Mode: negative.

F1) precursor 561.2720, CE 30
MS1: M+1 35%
{"moz": [161.0243, 561.2714, 179.0350, 135.0452, 133.0303, 191.0562, 134.0342], "I": [1000, 656, 166, 79, 76, 50, 39], "ann": ["C9H5O3-", "C30H41O10- (precursor)", "C9H7O4-", "C8H7O2-", "", "C7H11O6-", ""]}
-> Likely formula C30H42O10 ([M-H]-, ion C30H41O10-). (p = 0.92). RT = 4.7 min

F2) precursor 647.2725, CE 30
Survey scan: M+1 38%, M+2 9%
{"moz": [603.2821, 161.0240, 179.0350, 561.2710, 135.0443, 381.0831], "I": [1000, 535, 112, 56, 43, 32], "ann": ["C32H43O11-", "C9H5O3-", "C9H7O4-", "C30H41O10-", "C8H7O2-", ""]}
-> Likely formula C33H44O13 ([M-H]-, ion C33H43O13-). (p = 0.97). RT = 4.8 min

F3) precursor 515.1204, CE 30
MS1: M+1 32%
{"moz": [191.0560, 179.0348, 173.0451, 353.0874, 135.0448, 161.0243, 155.0344, 335.0810], "I": [1000, 760, 422, 268, 160, 58, 43, 35], "ann": ["C7H11O6-", "C9H7O4-", "C7H9O5-", "C16H17O9-", "C8H7O2-", "C9H5O3-", "C7H7O4-", ""]}
-> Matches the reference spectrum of 3,4-di-O-caffeoylquinic acid. Formula C25H24O12, ion [M-H]-, structure O=C(C=Cc1ccc(O)c(O)c1)OC1CC(O)(C(=O)O)CC(O)C1OC(=O)C=Cc1ccc(O)c(O)c1. Could also be Isochlorogenic acid A (O=C(C=Cc1ccc(O)c(O)c1)OC1CC(O)(C(=O)O)CC(OC(=O)C=Cc2ccc(O)c(O)c2)C1O). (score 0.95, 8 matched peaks). RT = 4.8 min

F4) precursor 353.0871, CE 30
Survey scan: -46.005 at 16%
{"moz": [191.0553, 135.0450, 221.1538, 173.0471], "I": [1000, 274, 140, 84], "ann": ["C7H11O6-", "C8H7O2-", "", ""]}
-> Ion formula C16H17O9-; adduct and structure open. (p = 1.00). RT = 4.9 min

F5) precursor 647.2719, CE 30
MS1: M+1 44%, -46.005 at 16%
{"moz": [603.2809, 161.0238, 179.0360, 603.9000, 133.0294], "I": [1000, 462, 65, 50, 47], "ann": ["C32H43O11-", "C9H5O3-", "", "", "C8H5O2-"]}
-> Ion formula C33H43O13-; adduct and structure open. (p = 0.98). RT = 5.0 min

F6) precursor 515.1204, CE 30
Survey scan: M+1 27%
{"moz": [191.0560, 179.0346, 173.0456, 353.0886, 135.0457, 161.0229, 155.0338], "I": [1000, 764, 442, 285, 146, 70, 55], "ann": ["C7H11O6-", "C9H7O4-", "C7H9O5-", "C16H17O9-", "C8H7O2-", "", "C7H7O4-"]}
-> C25H24O12, seen as [M-H]-. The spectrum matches 3,4-di-O-caffeoylquinic acid, O=C(C=Cc1ccc(O)c(O)c1)OC1CC(O)(C(=O)O)CC(O)C1OC(=O)C=Cc1ccc(O)c(O)c1 (MSI level 2). The isomer Isochlorogenic acid A (O=C(C=Cc1ccc(O)c(O)c1)OC1CC(O)(C(=O)O)CC(OC(=O)C=Cc2ccc(O)c(O)c2)C1O) fits about as well. RT = 5.0 min

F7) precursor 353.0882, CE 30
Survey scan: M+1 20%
{"moz": [191.0551, 135.0450, 173.0483, 286.1636], "I": [1000, 337, 155, 54], "ann": ["C7H11O6-", "C8H7O2-", "", ""]}
-> Chlorogenic Acid, O=C(C=Cc1ccc(O)c(O)c1)OC1CC(O)(C(=O)O)CC(O)C1O or a close isomer (C16H18O9, [M-H]-). (p = 0.96). RT = 5.1 min.
Structure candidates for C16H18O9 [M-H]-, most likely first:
- Chlorogenic Acid, O=C(C=Cc1ccc(O)c(O)c1)OC1CC(O)(C(=O)O)CC(O)C1O 0.43
- something else 0.57

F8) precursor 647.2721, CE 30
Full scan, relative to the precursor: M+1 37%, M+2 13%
{"moz": [603.2820, 161.0243, 179.0354, 561.2691, 135.0436], "I": [1000, 393, 110, 80, 31], "ann": ["C32H43O11-", "C9H5O3-", "C9H7O4-", "C30H41O10-", ""]}
-> Likely formula C33H44O13 ([M-H]-, ion C33H43O13-). (p = 0.97). RT = 5.3 min

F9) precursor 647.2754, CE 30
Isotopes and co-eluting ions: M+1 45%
{"moz": [603.2826, 161.0239, 179.0349, 448.5411], "I": [1000, 723, 208, 56], "ann": ["C32H43O11-", "C9H5O3-", "C9H7O4-", ""]}
-> Likely formula C33H44O13 ([M-H]-, ion C33H43O13-). (p = 0.97). RT = 5.4 min

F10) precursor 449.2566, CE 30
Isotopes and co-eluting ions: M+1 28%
{"moz": [161.0239, 287.2224, 135.0456, 133.0289], "I": [1000, 154, 135, 133], "ann": ["C9H5O3-", "C16H31O4-", "C8H7O2-", "C8H5O2-"]}
-> Likely formula C25H38O7 ([M-H]-, ion C25H37O7-). Likely class: Cinnamic acids and derivatives. (p = 1.00). RT = 5.6 min

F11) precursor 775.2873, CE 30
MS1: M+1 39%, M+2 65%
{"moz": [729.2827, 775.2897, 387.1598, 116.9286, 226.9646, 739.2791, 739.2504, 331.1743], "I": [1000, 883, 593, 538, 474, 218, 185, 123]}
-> Unknown. RT = 6.2 min

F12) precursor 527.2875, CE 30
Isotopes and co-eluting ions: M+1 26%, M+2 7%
{"moz": [277.2174, 113.0233, 267.0720, 527.2869, 249.0601, 157.0177], "I": [1000, 151, 146, 120, 68, 56], "ann": ["C18H29O2-", "C5H5O3-", "C9H15O9-", "C27H43O10- (precursor)", "C9H13O8-", ""]}
-> Ion formula C27H43O10-; adduct and structure open. (p = 0.97). RT = 6.4 min

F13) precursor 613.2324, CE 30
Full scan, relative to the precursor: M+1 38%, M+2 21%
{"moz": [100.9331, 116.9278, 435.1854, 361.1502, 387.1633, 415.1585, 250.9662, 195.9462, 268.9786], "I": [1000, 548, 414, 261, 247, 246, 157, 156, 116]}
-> Not annotated. RT = 6.6 min

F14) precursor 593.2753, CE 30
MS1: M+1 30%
{"moz": [152.9954, 277.2173, 593.2750, 241.0127, 315.0500, 223.0007], "I": [1000, 835, 544, 367, 324, 156], "ann": ["C3H6O5P-", "C18H29O2-", "C27H46O12P- (precursor)", "", "C16H11O7-", "C6H8O7P-"]}
-> [M-H]- of LPI 18:3, C27H47O12P (rule-based lipid annotation). RT = 6.7 min

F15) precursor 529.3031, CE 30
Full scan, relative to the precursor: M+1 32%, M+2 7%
{"moz": [279.2330, 249.0620, 529.3044, 113.0236, 267.0746, 175.0247, 279.3263], "I": [1000, 196, 185, 163, 96, 43, 36], "ann": ["C18H31O2-", "C9H13O8-", "C27H45O10- (precursor)", "C5H5O3-", "", "C6H7O6-", ""]}
-> Likely formula C27H46O10 ([M-H]-, ion C27H45O10-). (p = 0.95). RT = 6.7 min.
Structure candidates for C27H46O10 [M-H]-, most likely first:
- CCCCCC=CCC=CCCCCCCCC(=O)OCC(O)COC1OC(C(=O)O)C(O)C(O)C1O 0.16
- something else 0.84

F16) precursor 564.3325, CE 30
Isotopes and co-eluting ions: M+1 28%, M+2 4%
{"moz": [279.2336, 504.3094], "I": [1000, 68], "ann": ["C18H31O2-", "C25H47NO7P-"]}
-> LPC 18:2, C26H50NO7P, [M+HCOO]-; lysophosphatidylcholine by its class-specific fragments. RT = 6.9 min

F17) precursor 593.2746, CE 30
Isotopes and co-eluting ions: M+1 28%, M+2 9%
{"moz": [152.9955, 277.2173, 593.2748, 241.0119, 315.0491, 223.0021, 153.0668, 259.0223, 171.0069], "I": [1000, 792, 604, 390, 368, 154, 41, 33, 31], "ann": ["C3H6O5P-", "C18H29O2-", "C27H46O12P- (precursor)", "C6H10O8P-", "", "", "", "", ""]}
-> lysophosphatidylinositol; LPI 18:3; C27H47O12P; [M-H]-. Double-bond position and branching are not determined. RT = 6.9 min

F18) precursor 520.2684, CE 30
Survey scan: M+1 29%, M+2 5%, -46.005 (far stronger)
{"moz": [152.9957, 171.0066, 433.2368], "I": [1000, 58, 37], "ann": ["C3H6O5P-", "C3H8O6P-", ""]}
-> Ion formula C24H43NO9P-; adduct and structure open. (p = 1.00). RT = 6.9 min

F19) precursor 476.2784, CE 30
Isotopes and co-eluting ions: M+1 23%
{"moz": [279.2327, 196.0378, 476.2713, 214.0484], "I": [1000, 84, 45, 35], "ann": ["C18H31O2-", "C5H11NO5P-", "", ""]}
-> Lipid: LPE 18:2 (C23H44NO7P, [M-H]-). RT = 6.9 min

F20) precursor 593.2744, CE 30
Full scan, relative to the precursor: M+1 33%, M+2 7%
{"moz": [277.2173, 593.2743, 152.9956, 241.0121, 315.0481, 413.2095, 223.0009, 277.3122], "I": [1000, 775, 605, 475, 334, 120, 33, 31], "ann": ["C18H29O2-", "C27H46O12P- (precursor)", "C3H6O5P-", "C6H10O8P-", "C9H16O10P-", "C21H34O6P-", "", ""]}
-> LPI 18:3, C27H47O12P, [M-H]-; lysophosphatidylinositol by its class-specific fragments. Double-bond position and branching are not determined. RT = 7.0 min

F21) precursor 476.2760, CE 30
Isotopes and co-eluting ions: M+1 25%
{"moz": [279.2328, 196.0380, 152.9959], "I": [1000, 129, 91], "ann": ["C18H31O2-", "C5H11NO5P-", "C3H6O5P-"]}
-> Likely formula C23H44NO7P ([M-H]-, ion C23H43NO7P-). (p = 0.99). RT = 7.0 min

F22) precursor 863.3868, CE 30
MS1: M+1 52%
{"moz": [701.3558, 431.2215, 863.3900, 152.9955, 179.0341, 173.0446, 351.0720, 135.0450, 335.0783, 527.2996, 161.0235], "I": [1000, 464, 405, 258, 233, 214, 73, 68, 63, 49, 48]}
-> Not annotated. RT = 7.0 min

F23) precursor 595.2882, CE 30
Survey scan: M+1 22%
{"moz": [152.9955, 595.2881, 279.2330, 315.0483, 241.0127, 223.0026, 277.2136], "I": [1000, 851, 667, 599, 402, 158, 99], "ann": ["C3H6O5P-", "C27H48O12P- (precursor)", "C18H31O2-", "C9H16O10P-", "", "", ""]}
-> Lipid: LPI 18:2 (C27H49O12P, [M-H]-). RT = 7.1 min

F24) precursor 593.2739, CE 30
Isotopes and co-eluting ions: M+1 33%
{"moz": [277.2167, 593.2718, 152.9951, 241.0115, 315.0484], "I": [1000, 946, 733, 516, 416], "ann": ["C18H29O2-", "C27H46O12P- (precursor)", "C3H6O5P-", "C6H10O8P-", "C9H16O10P-"]}
-> Ion formula C27H46O12P-; adduct and structure open. (p = 1.00). RT = 7.2 min

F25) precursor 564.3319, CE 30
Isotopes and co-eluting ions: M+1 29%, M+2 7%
{"moz": [279.2334, 504.3094, 224.0685], "I": [1000, 144, 79], "ann": ["C18H31O2-", "C25H47NO7P-", "C7H15NO5P-"]}
-> lysophosphatidylcholine; LPC 18:2; C26H50NO7P; [M+HCOO]-. RT = 7.2 min

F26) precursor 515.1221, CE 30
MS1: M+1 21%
{"moz": [191.0556, 179.0352, 161.0239, 347.2630, 173.0455], "I": [1000, 964, 266, 225, 207], "ann": ["C7H11O6-", "C9H7O4-", "C9H5O3-", "", "C7H9O5-"]}
-> Isochlorogenic acid A, O=C(C=Cc1ccc(O)c(O)c1)OC1CC(O)(C(=O)O)CC(OC(=O)C=Cc2ccc(O)c(O)c2)C1O or a close isomer (C25H24O12, [M-H]-). (p = 0.90). RT = 7.2 min.
Structure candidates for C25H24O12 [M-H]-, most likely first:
- Isochlorogenic acid A, O=C(C=Cc1ccc(O)c(O)c1)OC1CC(O)(C(=O)O)CC(OC(=O)C=Cc2ccc(O)c(O)c2)C1O 0.15
- Cynarin, O=C(C=Cc1ccc(O)c(O)c1)OC1CC(OC(=O)C=Cc2ccc(O)c(O)c2)(C(=O)O)CC(O)C1O 0.15
- 3,4-di-O-caffeoylquinic acid, O=C(C=Cc1ccc(O)c(O)c1)OC1CC(O)(C(=O)O)CC(O)C1OC(=O)C=Cc1ccc(O)c(O)c1 0.13
- O=C(C=Cc1ccc(O)c(O)c1)OC1CC(OC(=O)C=Cc2ccc(O)c(O)c2)C(O)C(O)(C(=O)O)C1 0.06
- 1,4-Dicaffeoylquinic acid, O=C(C=Cc1ccc(O)c(O)c1)OC1C(O)CC(OC(=O)C=Cc2ccc(O)c(O)c2)(C(=O)O)CC1O 0.05
- something else 0.46

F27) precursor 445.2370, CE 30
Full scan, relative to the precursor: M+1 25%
{"moz": [277.2178, 185.0213], "I": [1000, 34], "ann": ["C18H29O2-", ""]}
-> Likely formula C22H39O7P ([M-H]-, ion C22H38O7P-). Likely class: Glycerophospholipids. (p = 0.96). RT = 7.3 min.
Structure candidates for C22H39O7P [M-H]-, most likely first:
- CCC=CCC=CCC=CCCCCCCCC(=O)OCC(O)COP(=O)(O)OC (in silico) 0.13
- CCC=CCC=CCC=CCCCCCCCC(=O)OC(CO)COP(=O)(O)OC (in silico) 0.04
- something else 0.83

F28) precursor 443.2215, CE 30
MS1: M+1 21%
{"moz": [185.0223, 275.2026, 110.9846, 231.2125, 167.0111], "I": [1000, 287, 238, 176, 168], "ann": ["C4H10O6P-", "C18H27O2-", "CH4O4P-", "C17H27-", "C4H8O5P-"]}
-> Likely formula C22H37O7P ([M-H]-, ion C22H36O7P-). (p = 0.97). RT = 7.3 min.
Structure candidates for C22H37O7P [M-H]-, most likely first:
- CCC=CCC=CCC=CCC=CCCCCC(=O)OCC(O)COP(=O)(O)OC (in silico) 0.14
- CCC=CCC=CCC=CCC=CCCCCC(=O)OC(CO)COP(=O)(O)OC (in silico) 0.04
- something else 0.82

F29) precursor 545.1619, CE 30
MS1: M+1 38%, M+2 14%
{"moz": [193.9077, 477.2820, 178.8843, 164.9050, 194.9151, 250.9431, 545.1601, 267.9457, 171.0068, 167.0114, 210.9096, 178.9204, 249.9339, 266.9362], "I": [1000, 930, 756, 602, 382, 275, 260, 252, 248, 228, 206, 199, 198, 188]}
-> Not annotated. RT = 7.3 min

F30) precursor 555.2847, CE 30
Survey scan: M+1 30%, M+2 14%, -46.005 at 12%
{"moz": [555.2851, 225.0074, 164.9871, 255.2345, 206.9958], "I": [1000, 160, 33, 20, 19], "ann": ["C25H47O11S- (precursor)", "C6H9O7S-", "", "", "C6H7O6S-"]}
-> Ion formula C25H47O11S-; adduct and structure open. (p = 0.99). RT = 7.4 min

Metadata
Species: Ipomoea batatas
Instrument: Shimadzu LCMS-9030
This injection: material: leaves; strain: Jane; method: reversed-phase C18, negative mode, Shimadzu LCMS-9030 qTOF; extract: 80% methanol; sample source: leaves Biological Replication
Data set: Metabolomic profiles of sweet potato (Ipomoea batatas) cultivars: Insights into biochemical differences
